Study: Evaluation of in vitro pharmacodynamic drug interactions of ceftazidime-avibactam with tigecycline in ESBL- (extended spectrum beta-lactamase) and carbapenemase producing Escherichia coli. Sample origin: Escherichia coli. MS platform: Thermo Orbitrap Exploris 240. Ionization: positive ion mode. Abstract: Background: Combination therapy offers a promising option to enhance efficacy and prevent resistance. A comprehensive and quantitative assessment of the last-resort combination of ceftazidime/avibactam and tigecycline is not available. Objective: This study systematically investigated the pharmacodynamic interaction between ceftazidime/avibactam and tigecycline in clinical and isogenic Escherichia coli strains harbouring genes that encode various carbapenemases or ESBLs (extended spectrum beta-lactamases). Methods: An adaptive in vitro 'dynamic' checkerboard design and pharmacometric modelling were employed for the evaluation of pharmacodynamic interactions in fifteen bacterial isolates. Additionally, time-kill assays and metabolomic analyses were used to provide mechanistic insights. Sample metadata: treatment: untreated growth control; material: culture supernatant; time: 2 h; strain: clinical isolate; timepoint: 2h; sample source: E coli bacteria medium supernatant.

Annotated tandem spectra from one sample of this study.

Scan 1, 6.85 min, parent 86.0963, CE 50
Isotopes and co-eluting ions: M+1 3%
41.038 = 31.01 <C3H5+ (loss of C2H7N)> / 42.034 = 4.39 <C2H4N+ (loss of C3H8)> / 43.054 = 25.46 <C3H7+ (loss of C2H5N)> / 44.049 = 100.00 <C2H6N+ (loss of C3H6)> / 57.057 = 6.79 / 69.070 = 30.22 <C5H9+ (loss of NH3)> / 86.096 = 90.92 <C5H12N+ (precursor)>
-> Composition C5H12N+; not identified further. Possibly formed in the source. Estimated probability 1.00.

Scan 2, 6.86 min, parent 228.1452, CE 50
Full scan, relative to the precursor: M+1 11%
60.056 = 6.89 / 70.065 = 16.02 <C4H8N+> / 71.060 = 5.88 <C3H7N2+> / 98.060 = 41.43 <C5H8NO+> / 99.055 = 23.00 <C4H7N2O+> / 141.102 = 71.73 <C7H13N2O+ (loss of C2H5N3O)> / 168.113 = 4.35 <C8H14N3O+ (loss of CH4N2O)> / 169.097 = 100.00 <C8H13N2O2+ (loss of CH5N3)> / 211.119 = 8.68 <C9H15N4O2+ (loss of NH3)> / 211.144 = 4.61 / 228.145 = 26.59 <C9H18N5O2+ (precursor)>
-> C9H18N5O2+; most likely C9H17N5O2 as [M+H]+. No structure assigned. Estimated probability 0.97.
Structure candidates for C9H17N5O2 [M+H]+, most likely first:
  CC1NC(=O)C(CCCNC(=N)N)NC1=O (in silico) (15%)
  none of these (85%)

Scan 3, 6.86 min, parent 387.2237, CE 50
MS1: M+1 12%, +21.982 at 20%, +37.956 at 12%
70.065 = 100.00 <C4H8N+> / 72.081 = 14.87 <C4H10N+> / 74.060 = 7.32 <C3H8NO+> / 128.107 = 5.49 <C7H14NO+> / 173.129 = 13.16 <C8H17N2O2+> / 187.108 = 39.11 <C8H15N2O3+>
-> C17H31N4O6+; most likely C17H30N4O6 as [M+H]+. No structure assigned. Estimated probability 1.00.
Structure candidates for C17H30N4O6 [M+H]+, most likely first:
  CC(NC(=O)C1CCCN1C(=O)C(NC(=O)C(N)C(C)O)C(C)C)C(=O)O (in silico) (18%)
  CC(C)C(NC(=O)C(N)C(C)O)C(=O)N1CCCC1C(=O)N(C)CC(=O)O (6%)
  none of these (76%)

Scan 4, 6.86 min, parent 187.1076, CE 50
70.065 = 100.00 <C4H8N+>
-> Composition C8H15N2O3+; not identified further. Possibly formed in the source. Estimated probability 1.00.

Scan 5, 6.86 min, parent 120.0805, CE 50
56.049 = 2.76 <C3H6N+ (loss of C5H4)> / 73.075 = 3.82 / 74.060 = 3.51 / 74.078 = 5.56 / 77.038 = 3.49 <C6H5+ (loss of C2H5N)> / 91.054 = 7.76 <C7H7+ (loss of CH3N)> / 93.070 = 9.67 <C7H9+ (loss of HCN)> / 103.054 = 55.57 <C8H7+ (loss of NH3)> / 120.081 = 100.00 <C8H10N+ (precursor)>
-> Composition C8H10N+; not identified further. Possibly formed in the source. Estimated probability 1.00.

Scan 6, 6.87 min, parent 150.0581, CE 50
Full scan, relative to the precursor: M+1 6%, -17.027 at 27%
56.049 = 100.00 <C3H6N+ (loss of C2H6O2S)> / 61.010 = 70.70 <C2H5S+ (loss of C3H7NO2)> / 71.070 = 4.36 / 87.026 = 15.01 <C4H7S+ (loss of CH5NO2)> / 102.055 = 12.49 <C4H8NO2+ (loss of CH4S)> / 104.053 = 36.74 <C4H10NS+ (loss of CH2O2)> / 133.032 = 23.56 <C5H9O2S+ (loss of NH3)>
-> [M+H]+ of Methionine (C5H11NO2S); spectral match. CSCCC(N)C(=O)O. (Organic acids and derivatives / Carboxylic acids and derivatives)

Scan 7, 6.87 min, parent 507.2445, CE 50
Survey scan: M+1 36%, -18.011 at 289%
70.065 = 100.00 <C4H8N+> / 72.081 = 18.75 <C4H10N+> / 94.863 = 4.08 / 136.076 = 19.13 <C8H10NO+> / 148.060 = 4.95 <C5H10NO4+> / 169.133 = 22.20 <C9H17N2O+> / 197.129 = 7.21 <C10H17N2O2+> / 233.130 = 6.02 / 247.130 = 4.45 / 344.180 = 5.66
-> C24H35N4O8+; most likely C24H34N4O8 as [M+H]+. No structure assigned. Class: Polypeptides. Estimated probability 1.00.
Structure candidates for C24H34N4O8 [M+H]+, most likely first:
  CC(C)C(NC(=O)C1CCCN1C(=O)C(N)Cc1ccc(O)cc1)C(=O)NC(CCC(=O)O)C(=O)O (in silico) (21%)
  none of these (79%)

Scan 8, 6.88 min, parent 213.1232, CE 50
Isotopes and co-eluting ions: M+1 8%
70.065 = 100.00 <C4H8N+> / 72.081 = 8.39 <C4H10N+> / 86.096 = 17.37 <C5H12N+> / 116.071 = 9.79 <C5H10NO2+ (loss of C5H7NO)> / 213.123 = 4.44 <C10H17N2O3+ (precursor)>
-> Composition C10H17N2O3+; not identified further. Class: Carboxylic acids and derivatives. Estimated probability 1.00.

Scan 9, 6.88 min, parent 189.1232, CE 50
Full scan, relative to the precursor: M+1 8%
86.096 = 100.00 <C5H12N+> / 132.102 = 17.19 <C6H14NO2+ (loss of C2H3NO)> / 143.119 = 9.67 <C7H15N2O+ (loss of CH2O2)>
-> C8H17N2O3+; most likely C8H16N2O3 as [M+H]+. No structure assigned. Class: Carboxylic acids and derivatives. Estimated probability 0.97.
Structure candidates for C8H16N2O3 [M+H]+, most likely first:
  Gly-Ile, CCC(C)C(NC(=O)CN)C(=O)O (15%)
  Gly-Leu, CC(C)CC(NC(=O)CN)C(=O)O (12%)
  none of these (73%)

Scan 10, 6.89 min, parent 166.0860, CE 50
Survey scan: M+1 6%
103.054 = 14.61 <C8H7+ (loss of CH5NO2)> / 120.081 = 100.00 <C8H10N+ (loss of CH2O2)>
-> C9H11NO2, seen as [M+H]+. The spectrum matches Phenylalanine, NC(Cc1ccccc1)C(=O)O (MSI level 2).

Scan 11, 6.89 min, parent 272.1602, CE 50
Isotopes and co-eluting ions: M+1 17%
58.065 = 5.98 <C3H8N+> / 70.065 = 100.00 <C4H8N+> / 72.081 = 11.24 <C4H10N+> / 84.081 = 25.15 <C5H10N+> / 110.097 = 8.45 <C7H12N+> / 169.134 = 12.57 <C9H17N2O+> / 173.129 = 4.15
-> C12H22N3O4+; most likely C12H21N3O4 as [M+H]+. No structure assigned. Class: Carboxylic acids and derivatives. Estimated probability 0.99.
Structure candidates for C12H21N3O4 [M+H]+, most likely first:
  Pro-Val-Gly, CC(C)C(NC(=O)C1CCCN1)C(=O)NCC(=O)O (30%)
  Pro-Gly-Val, CC(C)C(NC(=O)CNC(=O)C1CCCN1)C(=O)O (4%)
  none of these (66%)

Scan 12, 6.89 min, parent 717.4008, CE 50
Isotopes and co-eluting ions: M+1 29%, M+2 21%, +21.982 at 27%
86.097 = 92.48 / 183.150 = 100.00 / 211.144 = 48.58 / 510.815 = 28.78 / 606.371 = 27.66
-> Unknown.

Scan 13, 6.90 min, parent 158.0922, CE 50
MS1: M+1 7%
70.065 = 97.07 <C4H8N+ (loss of C2H4N2O2)> / 71.049 = 5.51 <C4H7O+ (loss of C2H5N3O)> / 112.087 = 100.00 <C5H10N3+ (loss of CH2O2)> / 141.066 = 7.81 <C6H9N2O2+ (loss of NH3)> / 158.092 = 93.21 <C6H12N3O2+ (precursor)>
-> C6H12N3O2+; most likely C6H11N3O2 as [M+H]+. No structure assigned. Class: Carboxylic acids and derivatives. Estimated probability 0.98.
Structure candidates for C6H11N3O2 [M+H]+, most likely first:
  2-amino-5-(cyanoamino)pentanoic acid, N#CNCCCC(N)C(=O)O (18%)
  NC1=NCCCC(C(=O)O)N1 (18%)
  2-amino-2-(propyliminomethylimino)acetic acid, CCCN=CN=C(N)C(=O)O (4%)
  none of these (60%)

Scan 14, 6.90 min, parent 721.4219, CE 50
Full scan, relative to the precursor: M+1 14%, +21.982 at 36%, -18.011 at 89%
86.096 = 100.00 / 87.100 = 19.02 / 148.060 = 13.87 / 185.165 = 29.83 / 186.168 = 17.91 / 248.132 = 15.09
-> No annotation.

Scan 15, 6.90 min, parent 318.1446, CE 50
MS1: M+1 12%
70.065 = 100.00 <C4H8N+> / 71.068 = 32.71 / 159.063 = 8.08 / 175.087 = 9.58 <C10H11N2O+> / 176.090 = 16.94 / 221.093 = 7.11 <C11H13N2O3+ (loss of C5H7NO)> / 222.095 = 14.50
-> C16H20N3O4+; most likely C16H19N3O4 as [M+H]+. No structure assigned. Class: Carboxylic acids and derivatives. Estimated probability 0.96.
Structure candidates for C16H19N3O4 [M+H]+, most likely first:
  O=C(O)C(Cc1c[nH]c2ccc(O)cc12)NC(=O)C1CCCN1 (in silico) (8%)
  O=C(O)C(CC1C(=O)Nc2ccccc21)NC(=O)C1CCCN1 (in silico) (7%)
  none of these (85%)

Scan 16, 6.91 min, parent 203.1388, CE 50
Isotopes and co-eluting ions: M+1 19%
64.913 = 13.78 / 84.081 = 19.41 <C5H10N+> / 86.096 = 100.00 <C5H12N+> / 160.064 = 13.73 / 164.067 = 15.19
-> Composition C9H19N2O3+; not identified further. Estimated probability 0.97.
Structure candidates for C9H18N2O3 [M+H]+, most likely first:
  Leu-ala, CC(C)CC(N)C(=O)NC(C)C(=O)O (15%)
  Ala-Leu, CC(C)CC(NC(=O)C(C)N)C(=O)O (6%)
  none of these (79%)

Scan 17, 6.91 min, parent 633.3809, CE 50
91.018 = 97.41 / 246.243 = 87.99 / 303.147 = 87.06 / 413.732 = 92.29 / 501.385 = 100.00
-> Unknown.

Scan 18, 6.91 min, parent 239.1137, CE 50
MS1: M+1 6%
56.050 = 6.50 <C3H6N+> / 74.060 = 8.00 <C3H8NO+> / 81.044 = 10.46 <C4H5N2+> / 82.052 = 32.47 / 83.060 = 6.06 <C4H7N2+> / 95.060 = 15.86 <C5H7N2+> / 110.071 = 100.00 <C5H8N3+> / 122.071 = 60.21 <C6H8N3+> / 136.050 = 4.95 <C6H6N3O+> / 138.066 = 4.86 <C6H8N3O+> / 148.087 = 6.63 <C8H10N3+ (loss of C2H5NO3)> / 150.066 = 17.19 <C7H8N3O+ (loss of C3H7NO2)> / 166.061 = 6.68 <C7H8N3O2+ (loss of C3H7NO)> / 166.097 = 6.98 <C8H12N3O+ (loss of C2H3NO2)> / 167.093 = 45.31 <C7H11N4O+ (loss of C3H4O2)> / 178.061 = 11.52 <C8H8N3O2+ (loss of C2H7NO)> / 193.109 = 12.29 <C9H13N4O+ (loss of CH2O2)> / 195.088 = 68.16 <C8H11N4O2+ (loss of C2H4O)> / 221.103 = 8.97 <C10H13N4O2+ (loss of H2O)> / 239.114 = 33.23 <C10H15N4O3+ (precursor)>
-> C10H15N4O3+; most likely C10H14N4O3 as [M+H]+. No structure assigned. Class: Carboxylic acids and derivatives. Estimated probability 0.86.
Structure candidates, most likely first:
  CC(O)C1NC(=O)C(Cc2cnc[nH]2)NC1=O as [M+H]+ (in silico) (13%)
  Thr-His, CC(O)C(N)C(=O)NC(Cc1cnc[nH]1)C(=O)O as [M+H-H2O]+ (10%)
  none of these (77%)

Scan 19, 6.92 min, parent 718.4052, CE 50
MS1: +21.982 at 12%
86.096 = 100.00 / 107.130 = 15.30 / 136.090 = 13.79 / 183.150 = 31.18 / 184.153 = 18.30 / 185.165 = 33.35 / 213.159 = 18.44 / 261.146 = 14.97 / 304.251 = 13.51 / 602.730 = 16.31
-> Not annotated.

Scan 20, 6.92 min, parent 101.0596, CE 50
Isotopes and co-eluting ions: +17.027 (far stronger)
55.054 = 100.00 <C4H7+ (loss of CH2O2)> / 56.050 = 4.62 / 59.049 = 26.39 <C3H7O+ (loss of C2H2O)> / 83.049 = 9.04 <C5H7O+ (loss of H2O)> / 101.060 = 18.42 <C5H9O2+ (precursor)>
-> C5H9O2+; most likely C5H8O2 as [M+H]+. No structure assigned. Estimated probability 0.99.
Structure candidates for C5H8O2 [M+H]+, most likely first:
  5-valerolactone, O=C1CCCCO1 (44%)
  Gamma-Valerolactone, CC1CCC(=O)O1 (5%)
  none of these (51%)

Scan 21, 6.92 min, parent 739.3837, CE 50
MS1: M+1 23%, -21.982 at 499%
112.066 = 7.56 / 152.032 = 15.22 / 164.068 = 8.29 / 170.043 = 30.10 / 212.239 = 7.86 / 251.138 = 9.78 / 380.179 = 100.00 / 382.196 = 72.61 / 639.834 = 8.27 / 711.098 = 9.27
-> Unassigned.

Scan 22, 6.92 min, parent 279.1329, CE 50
56.049 = 12.38 <C3H6N+> / 70.065 = 100.00 <C4H8N+> / 74.060 = 14.18 <C3H8NO+> / 86.096 = 9.77 <C5H12N+> / 91.055 = 7.19 <C7H7+> / 116.071 = 11.95 <C5H10NO2+> / 119.049 = 4.71 <C8H7O+> / 120.081 = 9.61 <C8H10N+> / 136.076 = 18.90 <C8H10NO+> / 141.103 = 5.90 <C7H13N2O+> / 169.134 = 7.52 / 215.139 = 12.19
-> C14H19N2O4+; most likely C14H18N2O4 as [M+H]+. No structure assigned. Class: Carboxylic acids and derivatives. Estimated probability 0.97.
Structure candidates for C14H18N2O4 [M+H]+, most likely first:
  tyrosyl-proline, NC(Cc1ccc(O)cc1)C(=O)N1CCCC1C(=O)O (30%)
  prolyltyrosine, O=C(O)C(Cc1ccc(O)cc1)NC(=O)C1CCCN1 (12%)
  none of these (58%)

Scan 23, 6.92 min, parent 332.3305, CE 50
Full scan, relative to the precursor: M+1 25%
58.065 = 41.11 <C3H8N+> / 70.065 = 4.36 <C4H8N+> / 91.054 = 100.00 <C7H7+> / 240.268 = 22.36 <C16H34N+ (loss of C7H8)> / 332.331 = 36.89 <C23H42N+ (precursor)>
-> Composition C23H42N+; not identified further. Class: Benzene and substituted derivatives. Estimated probability 1.00.

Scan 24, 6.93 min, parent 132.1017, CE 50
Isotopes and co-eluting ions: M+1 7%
44.049 = 9.40 <C2H6N+ (loss of C4H8O2)> / 57.033 = 6.27 <C3H5O+ (loss of C3H9NO)> / 69.070 = 9.90 <C5H9+ (loss of CH5NO2)> / 86.096 = 100.00 <C5H12N+ (loss of CH2O2)>
-> Composition C6H14NO2+; not identified further. Class: Carboxylic acids and derivatives. Estimated probability 1.00.

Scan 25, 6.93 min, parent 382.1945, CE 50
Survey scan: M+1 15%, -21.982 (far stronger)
72.081 = 4.18 <C4H10N+> / 83.060 = 6.81 <C4H7N2+> / 86.096 = 24.51 <C5H12N+> / 93.045 = 4.05 <C5H5N2+> / 95.060 = 3.92 <C5H7N2+> / 110.071 = 88.96 <C5H8N3+> / 140.068 = 4.81 <C5H11NNaO2+> / 150.052 = 8.67 <C6H9NNaO2+> / 152.032 = 40.80 <C5H7NNaO3+> / 156.075 = 4.14 / 166.061 = 9.97 <C7H8N3O2+> / 170.042 = 65.77 <C5H9NNaO4+> / 178.134 = 8.56 <C10H16N3+> / 223.155 = 9.61 / 234.123 = 8.85 / 251.150 = 14.50 / 253.152 = 32.84 <C11H22N2NaO3+> / 269.110 = 11.18 <C10H18N2NaO5+> / 269.161 = 10.97 / 336.187 = 5.37 / 364.182 = 4.05 / 382.195 = 100.00 <C16H29N3NaO6+ (precursor)>
-> C16H29N3NaO6+; most likely C16H29N3O6 as [M+Na]+. No structure assigned. Estimated probability 0.94.
Structure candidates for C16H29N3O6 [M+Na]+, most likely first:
  Ile-Val-Glu, CCC(C)C(N)C(=O)NC(C(=O)NC(CCC(=O)O)C(=O)O)C(C)C (14%)
  Leu-Val-Glu, CC(C)CC(N)C(=O)NC(C(=O)NC(CCC(=O)O)C(=O)O)C(C)C (9%)
  none of these (77%)
